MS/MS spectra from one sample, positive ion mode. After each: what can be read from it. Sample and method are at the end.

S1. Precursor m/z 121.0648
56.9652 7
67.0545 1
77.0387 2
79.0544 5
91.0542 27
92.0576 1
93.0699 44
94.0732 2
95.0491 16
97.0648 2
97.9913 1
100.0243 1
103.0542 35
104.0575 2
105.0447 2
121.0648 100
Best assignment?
Ion formula C8H9O+; adduct and structure open. (p = 1.00). Retention 23 s.

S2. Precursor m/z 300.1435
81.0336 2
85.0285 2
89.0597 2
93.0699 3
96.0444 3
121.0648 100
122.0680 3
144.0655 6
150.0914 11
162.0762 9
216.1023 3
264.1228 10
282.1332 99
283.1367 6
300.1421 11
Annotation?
C14H22NO6+; most likely C14H21NO6 as [M+H]+. No structure assigned. (p = 0.98). Retention 24 s.
Structure candidates for C14H21NO6 [M+H]+, most likely first: Oc1ccc(CCNCC2(O)OCC(O)C(O)C2O)cc1 (in silico) 0.06; OCC1OC(O)(CNCCc2ccc(O)cc2)C(O)C1O (in silico) 0.05; other 0.89

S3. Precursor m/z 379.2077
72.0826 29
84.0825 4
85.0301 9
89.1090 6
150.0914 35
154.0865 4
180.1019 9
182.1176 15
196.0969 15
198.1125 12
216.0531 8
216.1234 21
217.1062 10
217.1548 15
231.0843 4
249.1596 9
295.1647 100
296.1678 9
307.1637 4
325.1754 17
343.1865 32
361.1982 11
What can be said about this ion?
C16H31N2O8+; most likely C16H30N2O8 as [M+H]+. No structure assigned. (p = 0.98). Retention 26 s.
Structure candidates for C16H30N2O8 [M+H]+, most likely first: CC(C)C(NC(=O)C(NCC(=O)C(O)C(O)C(O)CO)C(C)C)C(=O)O (in silico) 0.12; CC(C)C(NC(=O)C(NCC1(O)OC(CO)C(O)C1O)C(C)C)C(=O)O (in silico) 0.04; other 0.84

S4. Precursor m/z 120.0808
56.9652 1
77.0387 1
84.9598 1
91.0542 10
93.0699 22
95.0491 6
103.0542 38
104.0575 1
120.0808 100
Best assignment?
Ion formula C8H10N+; adduct and structure open. (p = 1.00). Retention 26 s.

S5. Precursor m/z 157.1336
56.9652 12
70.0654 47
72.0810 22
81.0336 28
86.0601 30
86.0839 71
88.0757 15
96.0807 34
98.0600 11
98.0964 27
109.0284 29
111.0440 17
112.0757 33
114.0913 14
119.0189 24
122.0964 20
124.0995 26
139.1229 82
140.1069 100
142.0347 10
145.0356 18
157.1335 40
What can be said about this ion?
Assigned ions: 140.1069 C8H14NO+, 139.1229 C8H15N2+, 70.0654 C4H8N+. Ion formula C8H17N2O+; adduct and structure open. (p = 0.99). Retention 27 s.

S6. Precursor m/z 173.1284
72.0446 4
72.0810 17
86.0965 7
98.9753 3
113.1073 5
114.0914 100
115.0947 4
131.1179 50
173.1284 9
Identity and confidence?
Neutral losses: C2H2O (ketene) to 131.1179. Neutral formula C8H16N2O2 ([M+H]+); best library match N-(4-acetamidobutyl)acetamide, SMILES CC(=O)NCCCCNC(C)=O. Retention 27 s.

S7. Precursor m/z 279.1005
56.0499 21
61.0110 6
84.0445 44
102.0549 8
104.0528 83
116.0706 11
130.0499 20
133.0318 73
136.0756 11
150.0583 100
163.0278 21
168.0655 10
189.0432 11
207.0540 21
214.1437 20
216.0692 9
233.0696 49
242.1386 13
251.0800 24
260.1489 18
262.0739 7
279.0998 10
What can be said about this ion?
Peaks explained: 150.0583 C5H12NO2S+, 104.0528 C4H10NS+. Formula C10H18N2O5S, ion [M+H]+. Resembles gamma-Glutamylmethionine (CSCCC(N=C(O)CCC(N)C(=O)O)C(=O)O) but not peak for peak; possibly an isomer. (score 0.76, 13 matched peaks). Retention 28 s.

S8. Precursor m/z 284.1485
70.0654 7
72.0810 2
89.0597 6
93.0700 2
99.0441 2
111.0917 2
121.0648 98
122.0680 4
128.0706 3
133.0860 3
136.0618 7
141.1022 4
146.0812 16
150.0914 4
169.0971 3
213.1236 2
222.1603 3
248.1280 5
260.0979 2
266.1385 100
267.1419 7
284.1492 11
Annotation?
C14H22NO5+; most likely C14H21NO5 as [M+H]+. No structure assigned. (p = 0.88). Retention 28 s.

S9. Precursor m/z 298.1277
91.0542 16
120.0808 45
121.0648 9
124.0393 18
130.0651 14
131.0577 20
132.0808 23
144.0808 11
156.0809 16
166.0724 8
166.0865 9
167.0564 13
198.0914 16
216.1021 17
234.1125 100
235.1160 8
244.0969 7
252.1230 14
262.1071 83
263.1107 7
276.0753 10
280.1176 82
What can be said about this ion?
Assigned ions: 280.1176 C14H18NO5+, 262.1071 C14H16NO4+, 234.1125 C13H16NO3+. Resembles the [M+H]+ spectrum of a known compound (O=CC(NC(Cc1ccccc1)C(=O)O)C(O)C(O)C(O)CO, m/z 328.1391); the precursor differs by -CH2O. That gives C14H19NO6 ([M+H]+). The scaffold is a hypothesis. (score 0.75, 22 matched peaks). Retention 29 s.

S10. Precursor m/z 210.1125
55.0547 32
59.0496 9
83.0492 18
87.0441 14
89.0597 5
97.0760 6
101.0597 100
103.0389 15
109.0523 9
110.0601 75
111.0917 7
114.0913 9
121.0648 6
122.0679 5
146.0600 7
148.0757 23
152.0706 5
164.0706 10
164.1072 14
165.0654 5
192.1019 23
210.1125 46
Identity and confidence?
Fragment formulas: 192.1019 C11H14NO2+, 110.0601 C6H8NO+, 101.0597 C5H9O2+, 55.0547 C4H7+. Ion formula C11H16NO3+; adduct and structure open. (p = 0.99). Retention 29 s.
Structure candidates for C11H15NO3 [M+H]+, most likely first: 5-(4-methyl-2-oxo-1-pyridinyl)pentanoic acid, Cc1ccn(CCCCC(=O)O)c(=O)c1 0.06; 5-(3-methyl-2-oxo-1-pyridinyl)pentanoic acid, Cc1cccn(CCCCC(=O)O)c1=O 0.04; other 0.90

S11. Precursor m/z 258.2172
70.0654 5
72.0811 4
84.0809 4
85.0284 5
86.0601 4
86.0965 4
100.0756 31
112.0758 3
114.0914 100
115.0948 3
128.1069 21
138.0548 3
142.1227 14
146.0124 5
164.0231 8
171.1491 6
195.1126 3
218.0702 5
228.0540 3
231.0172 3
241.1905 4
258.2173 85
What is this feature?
Fragments: 114.0914 C6H12NO+, 100.0756 C5H10NO+. C13H28N3O2+; most likely C13H27N3O2 as [M+H]+. No structure assigned. (p = 0.94). Retention 31 s.
Structure candidates for C13H27N3O2 [M+H]+, most likely first: N-[4-[3-(propanoylamino)propylamino]butyl]propanamide, CCC(=O)NCCCCNCCCNC(=O)CC 0.26; other 0.74

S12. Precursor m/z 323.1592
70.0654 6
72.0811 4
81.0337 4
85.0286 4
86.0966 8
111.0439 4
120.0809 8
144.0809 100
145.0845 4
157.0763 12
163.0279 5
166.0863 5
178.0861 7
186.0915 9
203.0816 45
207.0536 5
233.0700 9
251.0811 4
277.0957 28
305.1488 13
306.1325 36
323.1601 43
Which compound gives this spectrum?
Fragment formulas: 306.1325 C16H20NO5+, 305.1488 C16H21N2O4+, 203.0816 C11H11N2O2+, 186.0915 C12H12NO+, 157.0763 C10H9N2+, 144.0809 C10H10N+. C16H23N2O5+; most likely C16H22N2O5 as [M+H]+. No structure assigned. (p = 0.73). Retention 33 s.

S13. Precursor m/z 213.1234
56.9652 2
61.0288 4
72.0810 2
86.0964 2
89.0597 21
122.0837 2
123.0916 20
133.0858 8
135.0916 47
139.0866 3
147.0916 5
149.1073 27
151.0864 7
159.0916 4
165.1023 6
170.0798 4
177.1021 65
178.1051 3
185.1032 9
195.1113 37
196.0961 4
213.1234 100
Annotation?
Assigned ions: 177.1021 C10H13N2O+, 149.1073 C9H13N2+, 135.0916 C8H11N2+. C10H17N2O3+; most likely C10H16N2O3 as [M+H]+. No structure assigned. Likely class: Diazines. (p = 0.95). Retention 33 s.
Structure candidates for C10H16N2O3 [M+H]+, most likely first: Cc1cnc(C)c(CC(O)C(O)CO)n1 (in silico) 0.08; 4-(5,6-dimethylpyrazin-2-yl)butane-1,2,3-triol, Cc1ncc(CC(O)C(O)CO)nc1C 0.07; Cc1cnc(CC(O)C(O)CO)c(C)n1 (in silico) 0.04; other 0.81

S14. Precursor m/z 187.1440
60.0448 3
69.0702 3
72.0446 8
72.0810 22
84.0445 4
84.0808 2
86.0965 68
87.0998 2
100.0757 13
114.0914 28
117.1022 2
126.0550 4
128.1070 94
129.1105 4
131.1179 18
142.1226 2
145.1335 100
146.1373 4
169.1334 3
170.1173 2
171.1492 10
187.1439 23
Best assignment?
Neutral losses: C2H2O (ketene) to 145.1335. N-(5-acetamidopentyl)acetamide, C9H18N2O2, [M+H]+, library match (level 2). SMILES CC(=O)NCCCCCNC(C)=O. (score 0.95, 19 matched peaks). Retention 34 s.

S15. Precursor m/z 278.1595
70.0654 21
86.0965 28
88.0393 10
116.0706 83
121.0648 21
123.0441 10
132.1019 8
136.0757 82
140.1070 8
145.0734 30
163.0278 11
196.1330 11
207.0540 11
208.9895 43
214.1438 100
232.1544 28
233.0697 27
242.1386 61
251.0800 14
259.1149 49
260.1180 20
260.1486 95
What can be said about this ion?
C12H24NO6+; most likely C12H23NO6 as [M+H]+. No structure assigned. (p = 0.94). Retention 34 s.

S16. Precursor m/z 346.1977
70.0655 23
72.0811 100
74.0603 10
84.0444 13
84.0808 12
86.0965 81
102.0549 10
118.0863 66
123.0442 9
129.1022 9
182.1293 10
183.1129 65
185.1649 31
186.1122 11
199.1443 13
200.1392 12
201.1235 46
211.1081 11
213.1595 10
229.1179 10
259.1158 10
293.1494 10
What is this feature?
Peaks explained: 86.0965 C5H12N+, 72.0811 C4H10N+. C15H28N3O6+; most likely C15H27N3O6 as [M+H]+. No structure assigned. Likely class: Polypeptides. (p = 0.98). Retention 36 s.
Structure candidates for C15H27N3O6 [M+H]+, most likely first: Glu-Val-Val, CC(C)C(NC(=O)C(NC(=O)C(N)CCC(=O)O)C(C)C)C(=O)O 0.48; Leu-Asp-Val, CC(C)CC(N)C(=O)NC(CC(=O)O)C(=O)NC(C(=O)O)C(C)C 0.05; Asp-Leu-Val, CC(C)CC(NC(=O)C(N)CC(=O)O)C(=O)NC(C(=O)O)C(C)C 0.05; other 0.42

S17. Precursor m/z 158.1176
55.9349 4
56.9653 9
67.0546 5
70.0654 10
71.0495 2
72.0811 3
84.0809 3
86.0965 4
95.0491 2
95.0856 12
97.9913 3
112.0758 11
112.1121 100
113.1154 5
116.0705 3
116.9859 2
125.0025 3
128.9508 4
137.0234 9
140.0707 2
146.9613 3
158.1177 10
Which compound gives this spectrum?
Main product ions: 112.1121 C7H14N+, 112.0758 C6H10NO+, 95.0856 C7H11+, 70.0654 C4H8N+, 67.0546 C5H7+. C8H16NO2+; most likely C8H15NO2 as [M+H]+. No structure assigned. (p = 0.83). Retention 36 s.
Structure candidates for C8H15NO2 [M+H]+, most likely first: 2-aminooct-5-enoic acid, CCC=CCCC(N)C(=O)O 0.47; other 0.53

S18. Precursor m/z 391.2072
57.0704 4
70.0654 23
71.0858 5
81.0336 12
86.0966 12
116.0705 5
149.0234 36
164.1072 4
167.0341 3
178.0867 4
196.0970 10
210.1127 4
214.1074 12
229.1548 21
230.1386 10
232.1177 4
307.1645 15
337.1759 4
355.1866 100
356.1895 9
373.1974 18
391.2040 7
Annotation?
Fragments: 355.1866 C17H27N2O6+, 149.0234 C8H5O3+, 70.0654 C4H8N+. C17H31N2O8+; most likely C17H30N2O8 as [M+H]+. No structure assigned. (p = 0.95). Retention 37 s.
Structure candidates for C17H30N2O8 [M+H]+, most likely first: CC(C)CC(NC(=O)C1CCCN1CC(=O)C(O)C(O)C(O)CO)C(=O)O (in silico) 0.06; CCC(C)C(NC(=O)C1CCCN1CC(=O)C(O)C(O)C(O)CO)C(=O)O (in silico) 0.05; other 0.89

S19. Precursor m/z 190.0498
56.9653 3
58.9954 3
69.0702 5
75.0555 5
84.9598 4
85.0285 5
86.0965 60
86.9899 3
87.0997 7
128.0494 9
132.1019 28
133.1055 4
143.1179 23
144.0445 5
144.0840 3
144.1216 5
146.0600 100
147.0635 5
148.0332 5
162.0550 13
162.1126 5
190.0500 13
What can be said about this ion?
Fragment formulas: 162.0550 C9H8NO2+, 146.0600 C9H8NO+, 144.0445 C9H6NO+, 128.0494 C9H6N+, 85.0285 C4H5O2+. C10H8NO3+; most likely C10H7NO3 as [M+H]+. No structure assigned. (p = 0.97). Retention 38 s.
Structure candidates for C10H7NO3 [M+H]+, most likely first: O=C(O)c1ccc(O)c2ncccc12 0.10; other 0.90

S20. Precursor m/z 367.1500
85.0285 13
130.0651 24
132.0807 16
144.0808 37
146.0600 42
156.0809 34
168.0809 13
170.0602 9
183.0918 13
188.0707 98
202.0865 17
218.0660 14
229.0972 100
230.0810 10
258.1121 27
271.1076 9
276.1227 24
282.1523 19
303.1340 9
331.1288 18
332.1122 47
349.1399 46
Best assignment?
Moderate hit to 1-beta-D-Glucopyranosyl-L-tryptophan, NC(Cc1cn(C2OC(CO)C(O)C(O)C2O)c2ccccc12)C(=O)O; C17H22N2O7 as [M+H]+. The formula is firmer than the structure. Retention 38 s.

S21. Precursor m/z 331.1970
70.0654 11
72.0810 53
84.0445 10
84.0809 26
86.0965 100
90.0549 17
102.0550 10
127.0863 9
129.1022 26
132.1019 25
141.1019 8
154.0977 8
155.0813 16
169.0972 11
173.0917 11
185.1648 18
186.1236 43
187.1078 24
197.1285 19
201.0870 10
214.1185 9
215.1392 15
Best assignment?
C14H27N4O5+; most likely C14H26N4O5 as [M+H]+. No structure assigned. (p = 0.94). Retention 43 s.

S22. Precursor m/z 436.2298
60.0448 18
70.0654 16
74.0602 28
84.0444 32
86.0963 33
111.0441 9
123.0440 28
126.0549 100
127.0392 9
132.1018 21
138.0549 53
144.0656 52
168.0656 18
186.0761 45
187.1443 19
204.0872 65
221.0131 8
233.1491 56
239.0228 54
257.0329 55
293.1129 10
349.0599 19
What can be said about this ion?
Fragment formulas: 233.1491 C10H21N2O4+, 204.0872 C8H14NO5+, 126.0549 C6H8NO2+. C18H34N3O9+; most likely C18H33N3O9 as [M+H]+. No structure assigned. (p = 0.95). Retention 43 s.
Structure candidates for C18H33N3O9 [M+H]+, most likely first: CC(=O)NC1C(OC(C)C(N)C(=O)NC(CC(C)C)C(=O)O)OC(CO)C(O)C1O (in silico) 0.10; CCC(C)C(NC(=O)C(N)C(C)OC1OC(CO)C(O)C(O)C1NC(C)=O)C(=O)O (in silico) 0.06; other 0.84

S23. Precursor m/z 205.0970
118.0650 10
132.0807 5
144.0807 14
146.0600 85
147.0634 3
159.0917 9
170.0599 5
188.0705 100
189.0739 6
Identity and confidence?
Putatively Tryptophan (C11H12N2O2, [M+H]+): c1ccc2c(CC(N)C(=O)O)c[nH]c2c1 Ambiguous: O=C(O)CNCc1c[nH]c2ccccc12 fits too. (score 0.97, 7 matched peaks). Retention 44 s.

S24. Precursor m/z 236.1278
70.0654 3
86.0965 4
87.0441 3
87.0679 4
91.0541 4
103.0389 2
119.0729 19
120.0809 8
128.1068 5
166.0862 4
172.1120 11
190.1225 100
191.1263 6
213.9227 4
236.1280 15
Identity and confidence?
Peaks explained: 190.1225 C12H16NO+, 172.1120 C12H14N+, 128.1068 C7H14NO+, 120.0809 C8H10N+. C13H18NO3+; most likely C13H17NO3 as [M+H]+. No structure assigned. (p = 0.97). Retention 46 s.
Structure candidates for C13H17NO3 [M+H]+, most likely first: CC(=O)C(C)NC(Cc1ccccc1)C(=O)O (in silico) 0.19; other 0.81

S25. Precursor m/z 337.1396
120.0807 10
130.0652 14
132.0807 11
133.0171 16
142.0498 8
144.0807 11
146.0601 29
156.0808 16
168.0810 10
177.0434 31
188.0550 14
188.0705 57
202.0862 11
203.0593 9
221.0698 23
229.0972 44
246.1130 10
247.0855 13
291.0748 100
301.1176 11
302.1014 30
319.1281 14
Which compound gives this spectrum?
Fragment formulas: 302.1014 C16H16NO5+, 229.0972 C13H13N2O2+, 188.0705 C11H10NO2+. C16H21N2O6+; most likely C16H20N2O6 as [M+H]+. No structure assigned. (p = 0.96). Retention 49 s.

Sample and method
Organism or sample type: Homo sapiens
Mass spectrometer: Q Exactive
Study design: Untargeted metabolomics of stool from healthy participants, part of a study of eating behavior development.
Method: C18 RP-UHPLC, Q Exactive, positive mode
Clinical group: healthy
Material: stool
Extract: ethanol-water (9:1)
Dataset: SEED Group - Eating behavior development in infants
Tags: Metabolomics
